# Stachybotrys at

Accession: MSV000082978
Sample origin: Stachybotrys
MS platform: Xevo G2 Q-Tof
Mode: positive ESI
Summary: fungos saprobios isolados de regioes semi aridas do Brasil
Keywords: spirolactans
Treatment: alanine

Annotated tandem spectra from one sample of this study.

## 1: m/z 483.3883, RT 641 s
- VERY STRONG [> 50 %]: 205.1582 [C14H21O+] 423.3608 [C30H47O+ loss of C2H4O2]
- STRONG [20–50 %]: 95.0858 [C7H11+] 109.1006 [C8H13+] 119.0850 [C9H11+] 121.1023 137.1308 147.1152 149.1326 [C11H17+] 161.1326 [C12H17+] 177.1644 [C13H21+] 217.1947 [C16H25+] 218.1994 405.3530 [C30H45+ loss of C2H6O3]
- MEDIUM [5–20 %]: 159.1149 189.1643 [C14H21+] 205.1952 [C15H25+] 424.3633
Interpretation: The ion is C32H51O3+.

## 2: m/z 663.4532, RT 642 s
- VERY STRONG [> 50 %]: 423.3612 [C30H47O+]
- STRONG [20–50 %]: 205.1582 [C14H21O+] 424.3645
- MEDIUM [5–20 %]: 123.1162 [C9H15+] 133.1012 [C10H13+] 135.1166 [C10H15+] 147.1169 [C11H15+] 161.1328 [C12H17+] 175.1483 [C13H19+] 177.1635 [C13H21+] 189.1631 [C14H21+] 191.1802 [C14H23+] 201.1627 [C15H21+] 203.1793 [C15H23+] 217.1953 [C16H25+] 405.3502 [C30H45+] 425.3672 501.3936 [C32H53O4+ loss of C6H10O5]
Interpretation: The ion is C38H63O9+. Class: Prenol lipids.

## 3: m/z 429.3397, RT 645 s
- VERY STRONG [> 50 %]: 69.0696 [C5H9+] 125.1315 [C9H17+] 283.2408 [C21H31+ loss of C7H14O3] 393.3148 [C28H41O+ loss of 2 H2O] 411.3239 [C28H43O2+ loss of H2O]
- STRONG [20–50 %]: 83.0855 [C6H11+] 105.0706 [C8H9+] 107.0853 [C8H11+] 119.0852 [C9H11+] 121.1012 [C9H13+] 131.0849 [C10H11+] 133.1019 [C10H13+] 145.1005 [C11H13+] 147.1161 [C11H15+] 157.1004 [C12H13+] 365.3197 [C27H41+ loss of CH2O2 + H2O] 383.3297 [C27H43O+ loss of CH2O2] 412.3270
Interpretation: The ion is C28H45O3+.
Candidates for C28H44O3 [M+H]+, with the chance of each: Ergosterol peroxide, CC(C)C(C)C=CC(C)C1CCC2C1(C)CCC1C23C=CC2(CC(O)CCC12C)OO3: 0.06; 3beta,5alpha-dihydroxyergosta-7,22-dien-6-one, CC(C)C(C)C=CC(C)C1CCC2C3=CC(=O)C4(O)CC(O)CCC4(C)C3CCC21C: 0.05; other: 0.89

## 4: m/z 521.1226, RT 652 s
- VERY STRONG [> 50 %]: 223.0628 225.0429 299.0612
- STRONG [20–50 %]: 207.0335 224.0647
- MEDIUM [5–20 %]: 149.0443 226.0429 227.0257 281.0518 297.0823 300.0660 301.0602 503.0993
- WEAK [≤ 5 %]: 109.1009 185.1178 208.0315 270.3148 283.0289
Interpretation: No confident match or formula.

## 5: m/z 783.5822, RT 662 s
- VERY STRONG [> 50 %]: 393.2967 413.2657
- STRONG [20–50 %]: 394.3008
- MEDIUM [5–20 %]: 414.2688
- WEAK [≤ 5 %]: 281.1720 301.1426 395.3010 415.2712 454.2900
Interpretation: Unknown.

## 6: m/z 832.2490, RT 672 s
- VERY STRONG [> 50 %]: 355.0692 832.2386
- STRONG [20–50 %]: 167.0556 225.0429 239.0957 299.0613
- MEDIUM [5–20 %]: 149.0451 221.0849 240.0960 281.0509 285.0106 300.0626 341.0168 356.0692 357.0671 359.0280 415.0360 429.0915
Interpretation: Unassigned.

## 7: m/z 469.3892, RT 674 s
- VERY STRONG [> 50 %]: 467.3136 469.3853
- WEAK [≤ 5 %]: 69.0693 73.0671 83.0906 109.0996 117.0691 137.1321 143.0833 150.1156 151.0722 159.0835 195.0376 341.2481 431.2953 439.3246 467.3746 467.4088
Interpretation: No confident match or formula.

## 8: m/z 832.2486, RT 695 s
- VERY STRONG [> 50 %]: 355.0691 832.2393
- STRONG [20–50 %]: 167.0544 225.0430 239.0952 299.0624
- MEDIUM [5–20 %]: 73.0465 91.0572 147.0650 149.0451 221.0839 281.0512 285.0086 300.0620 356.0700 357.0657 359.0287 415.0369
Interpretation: Unassigned.

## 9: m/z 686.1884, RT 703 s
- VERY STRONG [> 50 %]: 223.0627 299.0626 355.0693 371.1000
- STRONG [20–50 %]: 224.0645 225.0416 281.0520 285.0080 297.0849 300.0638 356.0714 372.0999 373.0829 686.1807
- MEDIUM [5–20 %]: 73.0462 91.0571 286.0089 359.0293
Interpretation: Unknown.

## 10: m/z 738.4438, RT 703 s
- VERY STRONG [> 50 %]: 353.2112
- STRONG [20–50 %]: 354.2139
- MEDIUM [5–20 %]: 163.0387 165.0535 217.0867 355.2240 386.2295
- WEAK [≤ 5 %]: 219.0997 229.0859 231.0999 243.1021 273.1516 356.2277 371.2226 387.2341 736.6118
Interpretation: Not annotated.

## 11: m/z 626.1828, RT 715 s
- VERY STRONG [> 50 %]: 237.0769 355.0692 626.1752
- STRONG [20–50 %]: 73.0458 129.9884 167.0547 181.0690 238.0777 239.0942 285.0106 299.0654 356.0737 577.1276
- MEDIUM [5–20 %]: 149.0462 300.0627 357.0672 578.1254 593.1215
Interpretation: Unknown.

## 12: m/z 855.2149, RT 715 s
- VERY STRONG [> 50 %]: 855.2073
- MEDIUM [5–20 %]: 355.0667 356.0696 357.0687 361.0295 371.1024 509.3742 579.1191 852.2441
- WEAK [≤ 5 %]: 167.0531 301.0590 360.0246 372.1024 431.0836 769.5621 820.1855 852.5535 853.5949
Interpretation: Unknown.

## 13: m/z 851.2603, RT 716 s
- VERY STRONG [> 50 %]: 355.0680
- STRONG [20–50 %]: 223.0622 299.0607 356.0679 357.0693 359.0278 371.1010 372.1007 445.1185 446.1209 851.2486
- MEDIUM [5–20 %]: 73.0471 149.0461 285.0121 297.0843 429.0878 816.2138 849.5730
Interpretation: Unknown.

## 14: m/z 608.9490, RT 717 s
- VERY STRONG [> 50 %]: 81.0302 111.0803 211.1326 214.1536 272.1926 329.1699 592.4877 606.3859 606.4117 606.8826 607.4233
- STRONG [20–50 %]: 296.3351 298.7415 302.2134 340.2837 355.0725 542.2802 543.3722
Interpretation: No annotation.

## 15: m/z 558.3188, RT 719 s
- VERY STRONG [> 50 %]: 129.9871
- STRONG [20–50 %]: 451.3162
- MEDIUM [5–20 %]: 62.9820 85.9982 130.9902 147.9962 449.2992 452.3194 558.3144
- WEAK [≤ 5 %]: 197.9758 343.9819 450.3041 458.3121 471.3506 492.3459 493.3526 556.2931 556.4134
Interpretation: Not annotated.

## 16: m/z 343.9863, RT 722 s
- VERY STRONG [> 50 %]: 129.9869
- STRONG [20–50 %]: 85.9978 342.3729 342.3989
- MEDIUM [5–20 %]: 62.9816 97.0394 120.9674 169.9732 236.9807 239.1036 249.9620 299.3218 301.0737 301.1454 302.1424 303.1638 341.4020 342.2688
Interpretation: Unknown.

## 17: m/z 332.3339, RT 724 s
- VERY STRONG [> 50 %]: 332.3307 [precursor]
- STRONG [20–50 %]: 91.0538 [C7H7+]
- MEDIUM [5–20 %]: 58.0649 [C3H8N+] 240.2684 [C16H34N+ loss of C7H8]
- WEAK [≤ 5 %]: 92.0569 129.9868 197.9723 241.2745 275.1570
Interpretation: Benzyl-dimethyl-tetradecylammonium, CCCCCCCCCCCCCC[N+](C)(C)Cc1ccccc1 or a close isomer (C23H42N, [M]+). Class: Benzene and substituted derivatives.
Candidates for C23H42N [M]+, with the chance of each: Benzyl-dimethyl-tetradecylammonium, CCCCCCCCCCCCCC[N+](C)(C)Cc1ccccc1: 0.95; other: 0.05
